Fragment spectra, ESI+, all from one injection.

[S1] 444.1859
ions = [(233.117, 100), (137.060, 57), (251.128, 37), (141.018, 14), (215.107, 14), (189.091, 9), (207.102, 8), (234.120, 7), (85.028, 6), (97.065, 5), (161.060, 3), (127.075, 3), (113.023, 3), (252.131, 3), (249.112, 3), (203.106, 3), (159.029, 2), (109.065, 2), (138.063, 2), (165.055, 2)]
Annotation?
Ion C20H30NO10+, likely [M+NH4]+ of C20H26O10; structure open. Class: Organooxygen compounds. tR 3.2 min.
Assigned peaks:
85.028 C4H5O2+
97.065 C6H9O+
137.060 C8H9O2+
141.018 C6H5O4+
189.091 C12H13O2+
207.102 C12H15O3+
215.107 C14H15O2+
233.117 C14H17O3+
251.128 C14H19O4+ loss of C6H11NO6
Structure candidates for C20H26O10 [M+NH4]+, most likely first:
delta-CEHC glucuronide, Cc1cc(OC2OC(C(=O)O)C(O)C(O)C2O)cc2c1OC(C)(CCC(=O)O)CC2, p=0.14
something else, p=0.86

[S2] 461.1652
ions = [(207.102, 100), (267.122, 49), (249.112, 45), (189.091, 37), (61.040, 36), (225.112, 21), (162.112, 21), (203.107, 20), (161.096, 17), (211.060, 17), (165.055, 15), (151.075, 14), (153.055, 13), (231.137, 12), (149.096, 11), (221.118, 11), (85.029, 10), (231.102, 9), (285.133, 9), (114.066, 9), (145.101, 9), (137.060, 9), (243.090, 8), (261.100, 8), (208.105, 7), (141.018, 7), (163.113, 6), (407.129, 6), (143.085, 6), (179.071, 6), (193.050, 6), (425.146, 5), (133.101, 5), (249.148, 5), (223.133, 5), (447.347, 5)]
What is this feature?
Ion C20H29O12+, likely [M+H]+ of C20H28O12; structure open. tR 3.2 min.
Assigned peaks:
85.029 C4H5O2+
133.101 C10H13+
137.060 C8H9O2+
141.018 C6H5O4+
143.085 C11H11+
145.101 C11H13+
149.096 C10H13O+
151.075 C9H11O2+
153.055 C8H9O3+
161.096 C11H13O+
163.113 C11H15O+
165.055 C9H9O3+
179.071 C10H11O3+
189.091 C12H13O2+
193.050 C10H9O4+
203.107 C13H15O2+
207.102 C12H15O3+
211.060 C10H11O5+
221.118 C13H17O3+
223.133 C13H19O3+
225.112 C12H17O4+
231.102 C14H15O3+
231.137 C15H19O2+
249.112 C14H17O4+
249.148 C15H21O3+
267.122 C14H19O5+ loss of C6H10O7
285.133 C14H21O6+ loss of C6H8O6
425.146 C20H25O10+ loss of 2 H2O

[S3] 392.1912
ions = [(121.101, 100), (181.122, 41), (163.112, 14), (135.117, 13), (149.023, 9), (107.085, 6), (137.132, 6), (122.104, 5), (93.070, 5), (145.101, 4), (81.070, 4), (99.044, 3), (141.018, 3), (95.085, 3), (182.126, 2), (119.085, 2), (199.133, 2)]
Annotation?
Ion C17H30NO9+, likely [M+NH4]+ of C17H26O9; structure open. tR 3.3 min.
Assigned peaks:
93.070 C7H9+
107.085 C8H11+
121.101 C9H13+
135.117 C10H15+
137.132 C10H17+
149.023 C8H5O3+
163.112 C11H15O+
181.122 C11H17O2+

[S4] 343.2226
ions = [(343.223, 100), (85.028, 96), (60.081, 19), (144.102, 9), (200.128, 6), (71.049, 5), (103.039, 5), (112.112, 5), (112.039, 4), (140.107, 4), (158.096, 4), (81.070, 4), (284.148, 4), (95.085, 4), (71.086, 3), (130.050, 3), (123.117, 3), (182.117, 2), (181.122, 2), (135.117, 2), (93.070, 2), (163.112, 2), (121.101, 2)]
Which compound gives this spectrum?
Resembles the [M+H]+ spectrum of CAR 8:1 (m/z 286.2013); the precursor differs by +C2H3NO. That gives C17H30N2O5 ([M+H]+). The scaffold is a hypothesis. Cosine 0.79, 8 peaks. tR 3.3 min.
Assigned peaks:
60.081 C3H10N+
85.028 C4H5O2+
112.039 C5H6NO2+
130.050 C5H8NO3+
144.102 C7H14NO2+ loss of C10H17NO3
182.117 C10H16NO2+ loss of C7H15NO3
200.128 C10H18NO3+ loss of C7H13NO2
284.148 C14H22NO5+ loss of C3H9N
343.223 precursor

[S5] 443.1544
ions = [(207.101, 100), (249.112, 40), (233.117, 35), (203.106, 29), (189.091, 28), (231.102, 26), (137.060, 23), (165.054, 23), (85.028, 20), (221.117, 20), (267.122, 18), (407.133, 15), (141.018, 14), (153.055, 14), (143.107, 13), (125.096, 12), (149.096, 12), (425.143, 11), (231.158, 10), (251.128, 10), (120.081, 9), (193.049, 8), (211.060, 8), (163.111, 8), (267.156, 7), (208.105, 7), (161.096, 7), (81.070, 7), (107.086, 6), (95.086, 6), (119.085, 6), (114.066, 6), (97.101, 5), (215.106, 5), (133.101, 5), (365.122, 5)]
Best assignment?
Ion formula C20H27O11+; adduct and structure open. tR 3.3 min.
Assigned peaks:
81.070 C6H9+
85.028 C4H5O2+
95.086 C7H11+
97.101 C7H13+
107.086 C8H11+
119.085 C9H11+
125.096 C8H13O+
133.101 C10H13+
137.060 C8H9O2+
141.018 C6H5O4+
143.107 C8H15O2+
149.096 C10H13O+
153.055 C8H9O3+
161.096 C11H13O+
163.111 C11H15O+
165.054 C9H9O3+
189.091 C12H13O2+
193.049 C10H9O4+
203.106 C13H15O2+
207.101 C12H15O3+
211.060 C10H11O5+
215.106 C14H15O2+
221.117 C13H17O3+
231.102 C14H15O3+
233.117 C14H17O3+
249.112 C14H17O4+ loss of C6H10O7
251.128 C14H19O4+ loss of C6H8O7
267.122 C14H19O5+ loss of C6H8O6
365.122 C18H21O8+ loss of C2H6O3
407.133 C20H23O9+ loss of 2 H2O
425.143 C20H25O10+ loss of H2O

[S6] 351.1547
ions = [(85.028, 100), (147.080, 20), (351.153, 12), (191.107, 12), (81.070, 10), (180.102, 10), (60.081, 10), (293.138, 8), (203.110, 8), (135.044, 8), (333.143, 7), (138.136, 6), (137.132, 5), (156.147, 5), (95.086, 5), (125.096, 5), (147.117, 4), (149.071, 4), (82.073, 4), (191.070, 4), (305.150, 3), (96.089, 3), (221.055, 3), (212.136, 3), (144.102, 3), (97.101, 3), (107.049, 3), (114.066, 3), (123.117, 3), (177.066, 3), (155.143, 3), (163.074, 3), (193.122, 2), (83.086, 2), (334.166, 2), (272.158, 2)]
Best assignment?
Ion formula C17H23N2O6+; adduct and structure open. tR 3.3 min.
Assigned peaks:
60.081 C3H10N+
81.070 C6H9+
85.028 C4H5O2+
95.086 C7H11+
125.096 C8H13O+
135.044 C8H7O2+
137.132 C10H17+
147.080 C10H11O+
147.117 C11H15+
149.071 C8H9N2O+
180.102 C10H14NO2+ loss of C7H9NO4
191.107 C12H15O2+ loss of C5H8N2O4
293.138 C16H21O5+ loss of CH2N2O
351.153 precursor

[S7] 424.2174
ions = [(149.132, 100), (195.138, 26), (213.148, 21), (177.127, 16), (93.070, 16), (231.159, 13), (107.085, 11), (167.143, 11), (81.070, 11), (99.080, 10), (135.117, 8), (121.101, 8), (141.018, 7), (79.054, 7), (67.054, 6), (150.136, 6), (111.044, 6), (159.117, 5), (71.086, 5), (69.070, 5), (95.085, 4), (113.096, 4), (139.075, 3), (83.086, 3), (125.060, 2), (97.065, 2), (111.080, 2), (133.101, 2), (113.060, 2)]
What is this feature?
Ion C18H34NO10+, likely [M+NH4]+ of C18H30O10; structure open. tR 3.3 min.
Assigned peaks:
67.054 C5H7+
69.070 C5H9+
71.086 C5H11+
79.054 C6H7+
81.070 C6H9+
93.070 C7H9+
99.080 C6H11O+
107.085 C8H11+
111.044 C6H7O2+
121.101 C9H13+
135.117 C10H15+
141.018 C6H5O4+
149.132 C11H17+
159.117 C12H15+
167.143 C11H19O+
177.127 C12H17O+
195.138 C12H19O2+
213.148 C12H21O3+
231.159 C12H23O4+ loss of C6H11NO6

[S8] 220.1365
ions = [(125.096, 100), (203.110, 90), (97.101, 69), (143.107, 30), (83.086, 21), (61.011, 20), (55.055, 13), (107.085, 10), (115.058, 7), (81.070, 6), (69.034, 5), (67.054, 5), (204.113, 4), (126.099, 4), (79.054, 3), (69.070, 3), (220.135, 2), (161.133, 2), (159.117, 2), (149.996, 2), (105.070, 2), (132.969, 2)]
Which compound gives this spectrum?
Ion formula C10H22NO2S+; adduct and structure open. Class: Lactones. tR 3.3 min.
Assigned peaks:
55.055 C4H7+ loss of C6H15NO2S
61.011 C2H5S+ loss of C8H17NO2
67.054 C5H7+ loss of C5H15NO2S
69.034 C4H5O+ loss of C6H17NOS
81.070 C6H9+ loss of C4H13NO2S
83.086 C6H11+ loss of C4H11NO2S
97.101 C7H13+ loss of C3H9NO2S
107.085 C8H11+ loss of C2H11NO2S
115.058 C6H11S+ loss of C4H11NO2
125.096 C8H13O+ loss of C2H9NOS
143.107 C8H15O2+ loss of C2H7NS
203.110 C10H19O2S+ loss of NH3
220.135 precursor

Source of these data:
Source: Homo sapiens
Acquired on: Q Exactive
Material: urine
Method: C18 RP-UHPLC, positive mode, Q Exactive
Clinical group: no diabetes, overweight
Study: IIN - Seed Urine Data
